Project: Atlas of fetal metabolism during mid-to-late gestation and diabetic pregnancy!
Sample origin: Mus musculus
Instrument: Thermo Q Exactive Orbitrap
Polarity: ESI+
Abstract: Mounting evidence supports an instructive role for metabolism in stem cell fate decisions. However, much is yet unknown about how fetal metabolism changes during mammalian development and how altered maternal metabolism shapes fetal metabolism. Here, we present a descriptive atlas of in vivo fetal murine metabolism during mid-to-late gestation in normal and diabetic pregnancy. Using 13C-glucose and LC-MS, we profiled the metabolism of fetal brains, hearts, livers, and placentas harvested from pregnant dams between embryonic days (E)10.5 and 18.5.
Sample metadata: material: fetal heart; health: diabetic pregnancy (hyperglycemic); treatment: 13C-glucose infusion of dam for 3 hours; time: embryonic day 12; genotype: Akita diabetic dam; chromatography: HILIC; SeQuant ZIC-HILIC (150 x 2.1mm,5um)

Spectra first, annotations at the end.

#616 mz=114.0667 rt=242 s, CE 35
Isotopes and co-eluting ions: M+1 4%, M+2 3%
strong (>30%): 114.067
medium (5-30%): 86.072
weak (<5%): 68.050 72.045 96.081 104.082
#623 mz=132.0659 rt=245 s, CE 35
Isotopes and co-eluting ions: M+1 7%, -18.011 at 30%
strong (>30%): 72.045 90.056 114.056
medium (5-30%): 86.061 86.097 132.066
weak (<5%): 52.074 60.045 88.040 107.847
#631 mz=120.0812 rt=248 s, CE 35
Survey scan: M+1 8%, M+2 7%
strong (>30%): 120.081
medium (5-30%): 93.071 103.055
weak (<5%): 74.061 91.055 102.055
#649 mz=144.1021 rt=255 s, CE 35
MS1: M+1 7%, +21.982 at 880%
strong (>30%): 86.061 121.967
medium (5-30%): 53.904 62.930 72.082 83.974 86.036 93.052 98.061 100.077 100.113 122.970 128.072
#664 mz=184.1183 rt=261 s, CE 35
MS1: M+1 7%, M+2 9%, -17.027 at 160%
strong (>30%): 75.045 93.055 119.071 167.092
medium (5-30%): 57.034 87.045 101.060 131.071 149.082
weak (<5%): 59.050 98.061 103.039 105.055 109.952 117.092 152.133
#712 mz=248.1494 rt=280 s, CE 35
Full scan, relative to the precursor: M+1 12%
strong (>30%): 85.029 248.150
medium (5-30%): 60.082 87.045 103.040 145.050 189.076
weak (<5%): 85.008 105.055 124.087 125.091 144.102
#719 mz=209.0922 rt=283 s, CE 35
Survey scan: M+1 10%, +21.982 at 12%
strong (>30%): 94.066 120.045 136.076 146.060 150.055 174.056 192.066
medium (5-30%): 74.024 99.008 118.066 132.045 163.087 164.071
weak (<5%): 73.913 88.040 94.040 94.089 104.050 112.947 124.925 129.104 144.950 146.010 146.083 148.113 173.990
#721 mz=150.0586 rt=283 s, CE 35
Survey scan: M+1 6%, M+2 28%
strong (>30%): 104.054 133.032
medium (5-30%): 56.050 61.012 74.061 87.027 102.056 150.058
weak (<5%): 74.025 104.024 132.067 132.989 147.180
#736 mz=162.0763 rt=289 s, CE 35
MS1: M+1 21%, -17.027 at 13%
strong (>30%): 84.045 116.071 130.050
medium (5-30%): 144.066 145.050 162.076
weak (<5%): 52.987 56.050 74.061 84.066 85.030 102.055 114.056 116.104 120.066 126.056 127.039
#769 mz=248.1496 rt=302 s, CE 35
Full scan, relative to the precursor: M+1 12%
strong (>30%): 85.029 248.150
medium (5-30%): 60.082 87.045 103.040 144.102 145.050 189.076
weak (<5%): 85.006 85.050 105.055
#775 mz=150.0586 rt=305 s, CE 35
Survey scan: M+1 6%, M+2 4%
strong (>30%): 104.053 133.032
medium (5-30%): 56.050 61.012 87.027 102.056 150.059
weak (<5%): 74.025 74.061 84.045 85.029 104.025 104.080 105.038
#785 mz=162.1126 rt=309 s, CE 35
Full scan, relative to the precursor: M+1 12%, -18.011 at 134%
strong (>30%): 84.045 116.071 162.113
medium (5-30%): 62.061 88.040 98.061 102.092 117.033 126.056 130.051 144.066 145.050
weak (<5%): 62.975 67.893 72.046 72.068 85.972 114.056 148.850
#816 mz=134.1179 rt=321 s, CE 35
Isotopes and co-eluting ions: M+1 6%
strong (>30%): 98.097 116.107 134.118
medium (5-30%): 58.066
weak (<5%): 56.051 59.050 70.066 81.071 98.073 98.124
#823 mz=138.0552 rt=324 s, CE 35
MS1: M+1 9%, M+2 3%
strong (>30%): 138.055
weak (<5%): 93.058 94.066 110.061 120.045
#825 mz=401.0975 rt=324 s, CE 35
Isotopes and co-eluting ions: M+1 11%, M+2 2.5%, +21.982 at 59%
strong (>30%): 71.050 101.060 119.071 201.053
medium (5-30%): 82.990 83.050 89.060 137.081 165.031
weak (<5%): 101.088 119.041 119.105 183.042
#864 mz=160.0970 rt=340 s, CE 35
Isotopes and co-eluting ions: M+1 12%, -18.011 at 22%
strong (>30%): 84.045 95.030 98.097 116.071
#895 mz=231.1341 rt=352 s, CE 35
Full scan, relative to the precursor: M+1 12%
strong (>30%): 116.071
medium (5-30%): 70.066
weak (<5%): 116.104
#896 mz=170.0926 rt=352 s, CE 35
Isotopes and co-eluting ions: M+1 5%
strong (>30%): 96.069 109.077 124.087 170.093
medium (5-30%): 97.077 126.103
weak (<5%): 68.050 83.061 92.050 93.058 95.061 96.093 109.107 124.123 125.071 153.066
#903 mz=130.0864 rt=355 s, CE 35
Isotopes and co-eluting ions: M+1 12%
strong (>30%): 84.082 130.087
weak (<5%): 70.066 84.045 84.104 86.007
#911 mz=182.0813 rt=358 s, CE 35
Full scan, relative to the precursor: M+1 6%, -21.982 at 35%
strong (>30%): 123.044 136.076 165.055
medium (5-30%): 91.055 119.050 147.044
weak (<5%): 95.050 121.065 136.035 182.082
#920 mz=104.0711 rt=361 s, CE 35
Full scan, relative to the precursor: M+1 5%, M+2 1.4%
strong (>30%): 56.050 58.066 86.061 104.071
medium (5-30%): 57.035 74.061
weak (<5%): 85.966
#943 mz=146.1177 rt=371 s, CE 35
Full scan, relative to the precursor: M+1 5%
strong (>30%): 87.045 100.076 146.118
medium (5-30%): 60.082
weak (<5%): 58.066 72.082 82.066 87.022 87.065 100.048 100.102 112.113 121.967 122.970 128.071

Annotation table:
616 (114.0667): Composition C4H8N3O+; not identified further.
Chance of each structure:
Creatinine, Cn1cc(O)nc1N as [M+H]+ (14%)
Creatine, CN(CC(=O)O)C(=N)N as [M+H-H2O]+ (12%)
none of these (74%)
Assigned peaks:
m/z 114.067 precursor
m/z 86.072 C3H8N3+
m/z 72.045 C3H6NO+
623 (132.0659): Ion C5H10NO3+, likely [M+H]+ of C5H9NO3; structure open. Likely class: Carboxylic acids and derivatives.
Chance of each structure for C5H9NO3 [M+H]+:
N-Acetyl-beta-alanine, CC(=O)NCCC(=O)O (43%)
N-acetylalanine, CC(=O)NC(C)C(=O)O (14%)
none of these (43%)
Assigned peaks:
m/z 132.066 precursor
m/z 114.056 C5H8NO2+
m/z 90.056 C3H8NO2+
m/z 86.061 C4H8NO+
m/z 72.045 C3H6NO+
631 (120.0812): Composition C8H10N+; not identified further.
Assigned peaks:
m/z 120.081 precursor
m/z 103.055 C8H7+
m/z 93.071 C7H9+
m/z 91.055 C7H7+
649 (144.1021): Composition C7H14NO2+; not identified further.
Assigned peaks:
m/z 128.072 C6H10NO2+
m/z 100.113 C6H14N+
m/z 100.077 C5H10NO+
m/z 98.061 C5H8NO+
m/z 86.061 C4H8NO+
m/z 72.082 C4H10N+
664 (184.1183): Ion C6H18NO5+, likely [M+NH4]+ of C6H14O5; structure open. Likely class: Glycerolipids.
Chance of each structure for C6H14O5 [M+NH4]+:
Diglycerol, OCC(O)COCC(O)CO (48%)
none of these (52%)
Assigned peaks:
m/z 167.092 C6H15O5+
m/z 149.082 C6H13O4+
m/z 131.071 C6H11O3+
m/z 119.071 C5H11O3+
m/z 101.060 C5H9O2+
m/z 93.055 C3H9O3+
m/z 87.045 C4H7O2+
m/z 75.045 C3H7O2+
m/z 57.034 C3H5O+
712 (248.1494): CAR 4:0;O, C11H21NO5, [M+H]+ (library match). Compound class: acylcarnitine.
Assigned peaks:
m/z 248.150 precursor
m/z 189.076 C8H13O5+
m/z 144.102 C7H14NO2+
m/z 103.040 C4H7O3+
m/z 85.029 C4H5O2+
m/z 60.082 C3H10N+
719 (209.0922): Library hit: Kynurenine; C10H12N2O3; [M+H]+; Nc1ccccc1C(=O)CC(N)C(=O)O. Belongs to Organic oxygen compounds > Organooxygen compounds.
Assigned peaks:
m/z 192.066 C10H10NO3+
m/z 174.056 C10H8NO2+
m/z 164.071 C9H10NO2+
m/z 163.087 C9H11N2O+
m/z 150.055 C8H8NO2+
m/z 146.060 C9H8NO+
m/z 136.076 C8H10NO+ (*CC(=O)c1ccccc1N)
m/z 132.045 C8H6NO+
m/z 120.045 C7H6NO+ (*C(=O)c1ccccc1N)
m/z 118.066 C8H8N+
m/z 104.050 C7H6N+
m/z 99.008 C4H3O3+
m/z 94.066 C6H8N+ (*c1ccccc1N)
m/z 88.040 C3H6NO2+
m/z 74.024 C2H4NO2+
721 (150.0586): Level 2: Methionine | C5H11NO2S | [M+H]+ | CSCCC(N)C(=O)O. (Organic acids and derivatives > Carboxylic acids and derivatives).
Assigned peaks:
m/z 150.058 precursor
m/z 133.032 C5H9O2S+
m/z 104.054 C4H10NS+
m/z 102.056 C4H8NO2+
m/z 87.027 C4H7S+
m/z 74.061 C3H8NO+
m/z 74.025 C2H4NO2+
m/z 61.012 C2H5S+
m/z 56.050 C3H6N+
736 (162.0763): C6H11NO4, seen as [M+H]+. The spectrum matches Glutamic acid gamma methyl ester, COC(=O)CCC(N)C(=O)O (MSI level 2).
Assigned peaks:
m/z 162.076 precursor
m/z 145.050 C6H9O4+
m/z 144.066 C6H10NO3+
m/z 130.050 C5H8NO3+
m/z 127.039 C6H7O3+
m/z 116.071 C5H10NO2+
m/z 102.055 C4H8NO2+ (*CCC(N)C(=O)O)
m/z 85.030 C4H5O2+
m/z 84.045 C4H6NO+
m/z 56.050 C3H6N+
769 (248.1496): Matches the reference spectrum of CAR 4:0;O: C11H21NO5, ion [M+H]+. Compound class: acylcarnitine.
Assigned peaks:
m/z 248.150 precursor
m/z 189.076 C8H13O5+
m/z 144.102 C7H14NO2+
m/z 103.040 C4H7O3+
m/z 85.029 C4H5O2+
m/z 60.082 C3H10N+
775 (150.0586): [M+H]+ of Methionine (C5H11NO2S); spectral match. CSCCC(N)C(=O)O. Compound class: Organic acids and derivatives / Carboxylic acids and derivatives.
Assigned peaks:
m/z 150.059 precursor
m/z 133.032 C5H9O2S+
m/z 105.038 C4H9OS+
m/z 104.053 C4H10NS+
m/z 102.056 C4H8NO2+
m/z 87.027 C4H7S+
m/z 85.029 C4H5O2+
m/z 84.045 C4H6NO+
m/z 74.061 C3H8NO+
m/z 74.025 C2H4NO2+
m/z 61.012 C2H5S+
m/z 56.050 C3H6N+
785 (162.1126): Composition C7H16NO3+; not identified further.
Assigned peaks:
m/z 162.113 precursor
m/z 116.071 C5H10NO2+
m/z 114.056 C5H8NO2+
m/z 102.092 C5H12NO+
m/z 98.061 C5H8NO+
m/z 88.040 C3H6NO2+
m/z 84.045 C4H6NO+
m/z 72.046 C3H6NO+
m/z 62.061 C2H8NO+
816 (134.1179): [M+H]+, C6H15NO2, OC(C)CNCC(C)O, Diisopropanolamine [level 2].
Assigned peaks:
m/z 134.118 precursor
m/z 116.107 C6H14NO+
m/z 98.097 C6H12N+
m/z 81.071 C6H9+
m/z 70.066 C4H8N+
m/z 59.050 C3H7O+
m/z 58.066 C3H8N+
m/z 56.051 C3H6N+
823 (138.0552): Composition C7H8NO2+; not identified further.
Assigned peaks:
m/z 138.055 precursor
m/z 120.045 C7H6NO+
m/z 110.061 C6H8NO+
m/z 94.066 C6H8N+
m/z 93.058 C6H7N+•
825 (401.0975): Composition C10H27O12P2+; not identified further.
Assigned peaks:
m/z 201.053 C5H14O6P+
m/z 165.031 C5H10O4P+
m/z 137.081 C5H13O4+
m/z 119.071 C5H11O3+
m/z 101.060 C5H9O2+
m/z 89.060 C4H9O2+
m/z 83.050 C5H7O+
m/z 82.990 H4O3P+
m/z 71.050 C4H7O+
864 (160.0970): Composition C7H14NO3+; not identified further.
Assigned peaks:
m/z 116.071 C5H10NO2+
m/z 98.097 C6H12N+
m/z 84.045 C4H6NO+
895 (231.1341): Composition C10H19N2O4+; not identified further. Likely class: Carboxylic acids and derivatives.
Assigned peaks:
m/z 116.071 C5H10NO2+
m/z 70.066 C4H8N+
896 (170.0926): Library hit: 3-methylhistidine; C7H11N3O2; [M+H]+; Cn1cncc1CC(N)C(=O)O. Could also be 1-Methyl-L-histidine (Cn1cnc(CC(N)C(=O)O)c1). Belongs to Organic acids and derivatives > Carboxylic acids and derivatives.
Assigned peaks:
m/z 170.093 precursor
m/z 153.066 C7H9N2O2+
m/z 126.103 C6H12N3+
m/z 125.071 C6H9N2O+
m/z 124.087 C6H10N3+
m/z 109.077 C6H9N2+
m/z 97.077 C5H9N2+
m/z 95.061 C5H7N2+
m/z 83.061 C4H7N2+
m/z 68.050 C4H6N+
903 (130.0864): Ion C6H12NO2+, likely [M+H]+ of C6H11NO2; structure open. Likely class: Carboxylic acids and derivatives.
Chance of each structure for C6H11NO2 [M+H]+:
Pipecolic acid, O=C(O)C1CCCCN1 (31%)
none of these (69%)
Assigned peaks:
m/z 130.087 precursor
m/z 84.082 C5H10N+
911 (182.0813): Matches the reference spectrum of Tyrosine. Formula C9H11NO3, ion [M+H]+, structure NC(Cc1ccc(O)cc1)C(=O)O. Belongs to Carboxylic acids and derivatives.
Assigned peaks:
m/z 182.082 precursor
m/z 165.055 C9H9O3+
m/z 147.044 C9H7O2+
m/z 136.076 C8H10NO+
m/z 123.044 C7H7O2+
m/z 121.065 C8H9O+
m/z 119.050 C8H7O+
m/z 95.050 C6H7O+
m/z 91.055 C7H7+
920 (104.0711): Ion C4H10NO2+, likely [M+H]+ of C4H9NO2; structure open.
Assigned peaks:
m/z 104.071 precursor
m/z 86.061 C4H8NO+
m/z 74.061 C3H8NO+
m/z 58.066 C3H8N+
m/z 57.035 C3H5O+
m/z 56.050 C3H6N+
943 (146.1177): Composition C7H16NO2+; not identified further.
Chance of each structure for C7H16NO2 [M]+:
Acetylcholine, CC(=O)OCC[N+](C)(C)C (42%)
Deoxycarnitine, C[N+](C)(C)CCCC(=O)O (13%)
none of these (45%)
Assigned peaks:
m/z 146.118 precursor
m/z 100.076 C5H10NO+
m/z 87.045 C4H7O2+
m/z 60.082 C3H10N+
